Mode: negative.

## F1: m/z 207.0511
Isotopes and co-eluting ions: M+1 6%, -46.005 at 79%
>15%: 59.0135 [C2H3O2-] 73.0292 [C3H5O2-] 73.9458 75.0085 [C2H3O3-] 101.0241 [C4H5O3-] 101.9405 118.9927 135.0296 [C4H7O5- loss of C3H4O2] 149.9835 161.0450 [C6H9O5- loss of CH2O2].
Interpretation: Ion formula C7H11O7-; adduct and structure open. (p = 0.99). tR 335 s. Collision energy 35.

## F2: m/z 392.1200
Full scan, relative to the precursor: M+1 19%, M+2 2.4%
>15%: 87.0084 [C3H3O3-] 98.0608 [C5H8NO-]. <15%: 170.0456 [C7H8NO4-].
Interpretation: Ion C15H22NO11-, likely [M-H]- of C15H23NO11; structure open. (p = 0.92). tR 335 s. Collision energy 35.
Structure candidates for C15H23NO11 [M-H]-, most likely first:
CC(=O)NC1C(O)CC(O)(C(=O)O)OC1C(O)C(COC(C)=O)OC(C)=O (0.18)
CC(=O)NC1C(O)CC(O)(C(=O)O)OC1C(OC(C)=O)C(O)COC(C)=O (0.12)
CC(=O)NC(C(O)CC(=O)C(=O)O)C(O)C(OC(C)=O)C(O)COC(C)=O (0.03)
something else (0.67)

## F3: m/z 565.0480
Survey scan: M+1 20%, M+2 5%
>15%: 78.9587 [O3P-] 96.9693 [H2O4P-] 323.0284 [C9H12N2O9P-]. <15%: 111.0197 [C4H3N2O2-] 158.9251 211.0013 [C5H8O7P-] 241.0113 [C6H10O8P-] 272.9568 384.9840 [C9H11N2O11P2-] 565.0468 [precursor].
Interpretation: Neutral formula C15H24N2O17P2 ([M-H]-); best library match Uridine diphosphate glucose, SMILES O=c1nc(O)ccn1C1OC(COP(=O)(O)OP(=O)(O)OC2OC(CO)C(O)C(O)C2O)C(O)C1O. Regioisomers cannot be ruled out by MS2. tR 338 s. Collision energy 35.

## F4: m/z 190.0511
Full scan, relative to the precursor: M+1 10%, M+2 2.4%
>15%: 146.0244 147.0322 [C8H5NO2-•] 148.0434 160.0400 [C9H6NO2- loss of CH2O] 190.0506 [precursor]. <15%: 84.0452 98.0608 142.0506 144.0449 [C9H6NO- loss of CH2O2] 159.0322.
Interpretation: Ion formula C10H8NO3-; adduct and structure open. (p = 1.00). tR 339 s. Collision energy 35.

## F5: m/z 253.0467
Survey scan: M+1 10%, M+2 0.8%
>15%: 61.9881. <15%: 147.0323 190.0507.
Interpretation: Ion formula C10H9N2O6-; adduct and structure open. (p = 0.99). tR 339 s. Collision energy 35.

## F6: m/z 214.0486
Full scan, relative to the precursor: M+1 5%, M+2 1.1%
>15%: 78.9587 [O3P-] 140.0114 [C2H7NO4P- loss of C3H6O2]. <15%: 152.9949 [C3H6O5P- loss of C2H7NO] 214.0482 [precursor].
Interpretation: Ion formula C5H13NO6P-; adduct and structure open. Class: Glycerophospholipids. (p = 1.00). tR 339 s. Collision energy 35.

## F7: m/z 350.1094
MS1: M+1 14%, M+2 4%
>15%: 87.0085 [C3H3O3-] 98.0609 [C5H8NO-]. <15%: 150.8752 170.0455 [C7H8NO4-] 214.0486.
Interpretation: Ion C13H20NO10-, likely [M-H]- of C13H21NO10; structure open. (p = 0.91). tR 341 s. Collision energy 35.
Structure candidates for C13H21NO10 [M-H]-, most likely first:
N-Acetyl-9-O-acetylneuraminic acid, CC(=O)NC1C(O)CC(O)(C(=O)O)OC1C(O)C(O)COC(C)=O (0.49)
7-O-Acetyl-N-acetylneuraminic acid, CC(=O)NC1C(O)CC(O)(C(=O)O)OC1C(OC(C)=O)C(O)CO (0.11)
CC(=O)NC1C(OC(C)=O)CC(O)(C(=O)O)OC1C(O)C(O)CO (0.06)
CC(=O)NC1C(O)CC(O)(C(=O)O)OC1C(O)C(CO)OC(C)=O (0.04)
something else (0.30)

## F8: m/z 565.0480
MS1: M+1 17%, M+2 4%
>15%: 78.9587 [O3P-] 96.9693 [H2O4P-] 323.0283 [C9H12N2O9P-]. <15%: 111.0197 [C4H3N2O2-] 158.9250 211.0011 [C5H8O7P-] 241.0116 [C6H10O8P-] 272.9572 384.9843 [C9H11N2O11P2-] 565.0474 [precursor].
Interpretation: [M-H]-, C15H24N2O17P2, O=c1nc(O)ccn1C1OC(COP(=O)(O)OP(=O)(O)OC2OC(CO)C(O)C(O)C2O)C(O)C1O, Uridine diphosphate glucose [level 2] A positional isomer or stereoisomer could give the same spectrum. tR 343 s. Collision energy 35.

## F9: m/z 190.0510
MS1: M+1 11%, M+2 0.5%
>15%: 146.0244 147.0322 [C8H5NO2-•] 160.0401 [C9H6NO2- loss of CH2O] 190.0506 [precursor]. <15%: 132.0450 [C8H6NO- loss of C2H2O2] 144.0451 [C9H6NO- loss of CH2O2] 159.0322 172.0401 [C10H6NO2- loss of H2O].
Interpretation: Ion formula C10H8NO3-; adduct and structure open. (p = 1.00). tR 344 s. Collision energy 35.

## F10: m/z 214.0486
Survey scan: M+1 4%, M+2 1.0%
>15%: 78.9587 [O3P-] 140.0115 [C2H7NO4P- loss of C3H6O2] 214.0482 [precursor]. <15%: 152.9952 [C3H6O5P- loss of C2H7NO].
Interpretation: Ion formula C5H13NO6P-; adduct and structure open. (p = 1.00). tR 344 s. Collision energy 35.

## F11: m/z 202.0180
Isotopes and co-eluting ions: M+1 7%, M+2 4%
>15%: 112.0401 [C5H6NO2- loss of C2H2O2S].
Interpretation: Ion formula C7H8NO4S-; adduct and structure open. (p = 1.00). tR 345 s. Collision energy 35.

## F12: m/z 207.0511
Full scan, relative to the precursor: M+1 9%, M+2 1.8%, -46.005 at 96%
>15%: 59.0136 [C2H3O2-] 73.0292 [C3H5O2-] 73.9458 75.0085 [C2H3O3-] 101.0242 [C4H5O3-] 101.9407 117.9356 118.9927 135.0297 [C4H7O5- loss of C3H4O2] 161.0452 [C6H9O5- loss of CH2O2].
Interpretation: Ion formula C7H11O7-; adduct and structure open. (p = 0.99). tR 345 s. Collision energy 35.

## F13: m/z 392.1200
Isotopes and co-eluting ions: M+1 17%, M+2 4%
>15%: 87.0084 [C3H3O3-] 112.0401 [C5H6NO2-]. <15%: 98.0608 [C5H8NO-] 170.0455 [C7H8NO4-] 190.0506 [C10H8NO3-].
Interpretation: Ion formula C15H22NO11-; adduct and structure open. (p = 1.00). tR 346 s. Collision energy 35.

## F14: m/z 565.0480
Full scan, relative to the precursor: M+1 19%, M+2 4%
>15%: 78.9588 [O3P-] 96.9693 [H2O4P-] 323.0284 [C9H12N2O9P-] 565.0484 [precursor]. <15%: 111.0197 [C4H3N2O2-] 150.9799 [C3H4O5P-] 158.9250 211.0013 [C5H8O7P-] 241.0114 [C6H10O8P-] 384.9841 [C9H11N2O11P2-].
Interpretation: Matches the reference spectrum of Uridine diphosphate glucose. Formula C15H24N2O17P2, ion [M-H]-, structure O=c1nc(O)ccn1C1OC(COP(=O)(O)OP(=O)(O)OC2OC(CO)C(O)C(O)C2O)C(O)C1O. Regioisomers cannot be ruled out by MS2. tR 348 s. Collision energy 35.

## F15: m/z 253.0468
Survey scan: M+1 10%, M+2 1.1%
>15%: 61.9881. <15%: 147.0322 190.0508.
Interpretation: Ion formula C10H9N2O6-; adduct and structure open. (p = 0.99). tR 350 s. Collision energy 35.

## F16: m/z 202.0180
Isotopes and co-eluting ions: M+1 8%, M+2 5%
>15%: 112.0401 [C5H6NO2- loss of C2H2O2S].
Interpretation: Ion formula C7H8NO4S-; adduct and structure open. (p = 1.00). tR 350 s. Collision energy 35.

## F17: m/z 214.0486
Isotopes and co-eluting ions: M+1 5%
>15%: 78.9587 [O3P-] 140.0116 [C2H7NO4P- loss of C3H6O2] 214.0484 [precursor]. <15%: 152.9956 [C3H6O5P- loss of C2H7NO].
Interpretation: Ion formula C5H13NO6P-; adduct and structure open. (p = 1.00). tR 350 s. Collision energy 35.

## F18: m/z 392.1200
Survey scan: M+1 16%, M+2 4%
>15%: 87.0085 [C3H3O3-]. <15%: 98.0608 [C5H8NO-] 112.0400 [C5H6NO2-] 170.0456 [C7H8NO4-].
Interpretation: Ion C15H22NO11-, likely [M-H]- of C15H23NO11; structure open. (p = 0.91). tR 351 s. Collision energy 35.
Structure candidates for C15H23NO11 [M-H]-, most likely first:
CC(=O)NC1C(O)CC(O)(C(=O)O)OC1C(O)C(COC(C)=O)OC(C)=O (0.18)
CC(=O)NC1C(O)CC(O)(C(=O)O)OC1C(OC(C)=O)C(O)COC(C)=O (0.12)
CC(=O)NC(C(O)CC(=O)C(=O)O)C(O)C(OC(C)=O)C(O)COC(C)=O (0.03)
something else (0.67)

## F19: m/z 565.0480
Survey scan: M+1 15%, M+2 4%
>15%: 78.9587 [O3P-] 96.9693 [H2O4P-] 323.0281 [C9H12N2O9P-]. <15%: 111.0196 [C4H3N2O2-] 158.9251 211.0008 [C5H8O7P-] 241.0118 [C6H10O8P-] 272.9568 384.9846 565.0477 [precursor].
Interpretation: C15H24N2O17P2, seen as [M-H]-. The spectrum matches Uridine diphosphate glucose, O=c1nc(O)ccn1C1OC(COP(=O)(O)OP(=O)(O)OC2OC(CO)C(O)C(O)C2O)C(O)C1O (MSI level 2). Isomers are not excluded. tR 353 s. Collision energy 35.

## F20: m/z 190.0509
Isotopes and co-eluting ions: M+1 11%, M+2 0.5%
>15%: 146.0245 147.0322 [C8H5NO2-•] 160.0400 [C9H6NO2- loss of CH2O] 190.0507 [precursor]. <15%: 132.0451 [C8H6NO- loss of C2H2O2] 144.0452 [C9H6NO- loss of CH2O2] 159.0322 172.0399 [C10H6NO2- loss of H2O].
Interpretation: Ion formula C10H8NO3-; adduct and structure open. (p = 1.00). tR 355 s. Collision energy 35.

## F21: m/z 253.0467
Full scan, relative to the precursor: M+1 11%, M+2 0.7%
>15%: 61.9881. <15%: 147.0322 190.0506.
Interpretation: Ion formula C10H9N2O6-; adduct and structure open. (p = 0.99). tR 355 s. Collision energy 35.

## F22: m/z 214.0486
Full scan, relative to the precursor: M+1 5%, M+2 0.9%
>15%: 78.9587 [O3P-] 140.0115 [C2H7NO4P- loss of C3H6O2] 214.0483 [precursor]. <15%: 152.9956 [C3H6O5P- loss of C2H7NO].
Interpretation: Ion formula C5H13NO6P-; adduct and structure open. (p = 1.00). tR 355 s. Collision energy 35.

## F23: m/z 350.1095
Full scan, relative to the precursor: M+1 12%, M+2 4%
>15%: 87.0085 [C3H3O3-]. <15%: 98.0608 [C5H8NO-] 127.0511 149.9704 149.9785 149.9874 149.9953 150.0132 170.0455 [C7H8NO4-] 214.0482.
Interpretation: Ion C13H20NO10-, likely [M-H]- of C13H21NO10; structure open. (p = 0.95). tR 356 s. Collision energy 35.
Structure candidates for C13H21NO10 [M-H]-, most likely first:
N-Acetyl-9-O-acetylneuraminic acid, CC(=O)NC1C(O)CC(O)(C(=O)O)OC1C(O)C(O)COC(C)=O (0.49)
7-O-Acetyl-N-acetylneuraminic acid, CC(=O)NC1C(O)CC(O)(C(=O)O)OC1C(OC(C)=O)C(O)CO (0.14)
CC(=O)NC1C(O)CC(O)(C(=O)O)OC1C(O)C(CO)OC(C)=O (0.05)
CC(=O)NC1C(OC(C)=O)CC(O)(C(=O)O)OC1C(O)C(O)CO (0.04)
something else (0.28)

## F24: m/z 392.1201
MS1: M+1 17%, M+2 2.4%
>15%: 87.0084 [C3H3O3-]. <15%: 98.0609 [C5H8NO-] 112.0399 [C5H6NO2-] 170.0455 [C7H8NO4-].
Interpretation: Ion C15H22NO11-, likely [M-H]- of C15H23NO11; structure open. Class: Organooxygen compounds. (p = 0.92). tR 357 s. Collision energy 35.
Structure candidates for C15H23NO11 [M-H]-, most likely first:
CC(=O)NC1C(O)CC(O)(C(=O)O)OC1C(O)C(COC(C)=O)OC(C)=O (0.18)
CC(=O)NC1C(O)CC(O)(C(=O)O)OC1C(OC(C)=O)C(O)COC(C)=O (0.12)
CC(=O)NC(C(O)CC(=O)C(=O)O)C(O)C(OC(C)=O)C(O)COC(C)=O (0.03)
something else (0.67)

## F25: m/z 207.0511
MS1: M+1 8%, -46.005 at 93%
>15%: 59.0136 [C2H3O2-] 61.9881 73.0292 [C3H5O2-] 73.9458 75.0085 [C2H3O3-] 101.0241 [C4H5O3-] 101.9407 118.9927 135.0296 [C4H7O5- loss of C3H4O2] 161.0453 [C6H9O5- loss of CH2O2].
Interpretation: Ion formula C7H11O7-; adduct and structure open. (p = 1.00). tR 357 s. Collision energy 35.

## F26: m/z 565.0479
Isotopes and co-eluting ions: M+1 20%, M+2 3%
>15%: 78.9587 [O3P-] 96.9693 [H2O4P-] 323.0281 [C9H12N2O9P-]. <15%: 111.0195 [C4H3N2O2-] 138.9801 [C2H4O5P-] 158.9251 211.0013 [C5H8O7P-] 241.0112 [C6H10O8P-] 272.9572 565.0485 [precursor].
Interpretation: Putatively Uridine diphosphate glucose (C15H24N2O17P2, [M-H]-): O=c1nc(O)ccn1C1OC(COP(=O)(O)OP(=O)(O)OC2OC(CO)C(O)C(O)C2O)C(O)C1O Stereochemistry is not determined. tR 359 s. Collision energy 35.

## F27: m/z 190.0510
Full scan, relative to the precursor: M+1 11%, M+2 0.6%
>15%: 146.0242 147.0322 [C8H5NO2-•] 160.0401 [C9H6NO2- loss of CH2O] 190.0507 [precursor]. <15%: 100.9333 101.9516 102.9485 148.0435 159.0323 172.0398 [C10H6NO2- loss of H2O].
Interpretation: Ion formula C10H8NO3-; adduct and structure open. (p = 1.00). tR 360 s. Collision energy 35.

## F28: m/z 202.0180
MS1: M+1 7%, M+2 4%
>15%: 112.0401 [C5H6NO2- loss of C2H2O2S].
Interpretation: Ion C7H8NO4S-, likely [M-H]- of C7H9NO4S; structure open. (p = 0.99). tR 360 s. Collision energy 35.
Structure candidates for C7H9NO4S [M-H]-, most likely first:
CC(=O)C(=O)N1CSCC1C(=O)O (in silico) (0.18)
something else (0.82)

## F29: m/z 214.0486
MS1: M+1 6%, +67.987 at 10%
>15%: 78.9587 [O3P-] 140.0114 [C2H7NO4P- loss of C3H6O2] 214.0485 [precursor]. <15%: 152.9956 [C3H6O5P- loss of C2H7NO].
Interpretation: Ion formula C5H13NO6P-; adduct and structure open. (p = 1.00). tR 361 s. Collision energy 35.

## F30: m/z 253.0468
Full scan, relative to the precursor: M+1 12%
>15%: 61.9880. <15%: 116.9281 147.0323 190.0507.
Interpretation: Ion formula C10H9N2O6-; adduct and structure open. (p = 0.99). tR 361 s. Collision energy 35.

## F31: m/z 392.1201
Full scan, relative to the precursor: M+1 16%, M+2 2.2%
>15%: 87.0084 [C3H3O3-]. <15%: 98.0608 [C5H8NO-] 170.0455 [C7H8NO4-].
Interpretation: Ion C15H22NO11-, likely [M-H]- of C15H23NO11; structure open. (p = 0.92). tR 362 s. Collision energy 35.
Structure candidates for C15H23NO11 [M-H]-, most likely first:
CC(=O)NC1C(O)CC(O)(C(=O)O)OC1C(O)C(COC(C)=O)OC(C)=O (0.18)
CC(=O)NC1C(O)CC(O)(C(=O)O)OC1C(OC(C)=O)C(O)COC(C)=O (0.12)
CC(=O)NC(C(O)CC(=O)C(=O)O)C(O)C(OC(C)=O)C(O)COC(C)=O (0.03)
something else (0.67)

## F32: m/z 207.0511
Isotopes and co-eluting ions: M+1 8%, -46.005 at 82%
>15%: 59.0135 [C2H3O2-] 73.0292 [C3H5O2-] 73.9458 75.0085 [C2H3O3-] 101.0242 [C4H5O3-] 101.9406 118.9927 135.0295 [C4H7O5- loss of C3H4O2] 161.0452 [C6H9O5- loss of CH2O2] 162.9826.
Interpretation: Ion formula C7H11O7-; adduct and structure open. (p = 0.99). tR 363 s. Collision energy 35.

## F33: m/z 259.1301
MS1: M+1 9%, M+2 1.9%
>15%: 61.9881 78.9587 102.9484 128.0350 [C5H6NO3-] 130.0869 [C6H12NO2-] 146.9384. <15%: 58.9586 96.9693 97.9307 241.1195 [C11H17N2O4- loss of H2O].
Interpretation: Ion formula C11H19N2O5-; adduct and structure open. (p = 1.00). tR 364 s. Collision energy 35.

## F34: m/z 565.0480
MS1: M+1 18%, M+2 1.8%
>15%: 78.9587 [O3P-] 96.9693 [H2O4P-] 323.0285. <15%: 111.0197 [C4H3N2O2-] 158.9251 211.0013 [C5H8O7P-] 241.0122 [C6H10O8P-] 272.9567 384.9832 [C9H11N2O11P2-] 565.0475 [precursor].
Interpretation: Uridine diphosphate glucose, C15H24N2O17P2, [M-H]-, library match (level 2). SMILES O=c1nc(O)ccn1C1OC(COP(=O)(O)OP(=O)(O)OC2OC(CO)C(O)C(O)C2O)C(O)C1O Regioisomers cannot be ruled out by MS2. tR 364 s. Collision energy 35.

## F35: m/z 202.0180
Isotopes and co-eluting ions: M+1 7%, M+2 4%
>15%: 112.0401 [C5H6NO2- loss of C2H2O2S].
Interpretation: Ion C7H8NO4S-, likely [M-H]- of C7H9NO4S; structure open. (p = 0.99). tR 366 s. Collision energy 35.
Structure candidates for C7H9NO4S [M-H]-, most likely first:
CC(=O)C(=O)N1CSCC1C(=O)O (in silico) (0.18)
something else (0.82)

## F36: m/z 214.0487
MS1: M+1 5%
>15%: 78.9587 [O3P-] 140.0114 [C2H7NO4P- loss of C3H6O2] 214.0482 [precursor]. <15%: 152.9954 [C3H6O5P- loss of C2H7NO].
Interpretation: Ion formula C5H13NO6P-; adduct and structure open. (p = 1.00). tR 366 s. Collision energy 35.

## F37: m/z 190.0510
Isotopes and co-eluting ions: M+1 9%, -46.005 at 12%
>15%: 58.9587 100.9333 101.9515 102.9484 146.0245 147.0322 [C8H5NO2-•] 160.0402 [C9H6NO2- loss of CH2O] 190.0507 [precursor]. <15%: 144.0452 [C9H6NO- loss of CH2O2] 162.8938.
Interpretation: Ion formula C10H8NO3-; adduct and structure open. (p = 0.93). tR 366 s. Collision energy 35.

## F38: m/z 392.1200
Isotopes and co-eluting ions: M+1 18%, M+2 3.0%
>15%: 87.0085 [C3H3O3-]. <15%: 98.0608 [C5H8NO-] 170.0454 [C7H8NO4-].
Interpretation: Ion C15H22NO11-, likely [M-H]- of C15H23NO11; structure open. Class: Organooxygen compounds. (p = 0.92). tR 367 s. Collision energy 35.
Structure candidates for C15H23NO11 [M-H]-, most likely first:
CC(=O)NC1C(O)CC(O)(C(=O)O)OC1C(O)C(COC(C)=O)OC(C)=O (0.18)
CC(=O)NC1C(O)CC(O)(C(=O)O)OC1C(OC(C)=O)C(O)COC(C)=O (0.12)
CC(=O)NC(C(O)CC(=O)C(=O)O)C(O)C(OC(C)=O)C(O)COC(C)=O (0.03)
something else (0.67)

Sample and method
Organism: Homo sapiens
Instrument: Thermo Fusion Tribrid Orbitrap
Material: colon biopsy
Clinical group: non-IBD control
Treatment: none (non-IBD control)
Sample: factor: Control; chromatography: Reversed phase; ACQUITY UPLC CSH C18 (100 x 1 mm, 1.7 um); sample source: Biopsy
Dataset: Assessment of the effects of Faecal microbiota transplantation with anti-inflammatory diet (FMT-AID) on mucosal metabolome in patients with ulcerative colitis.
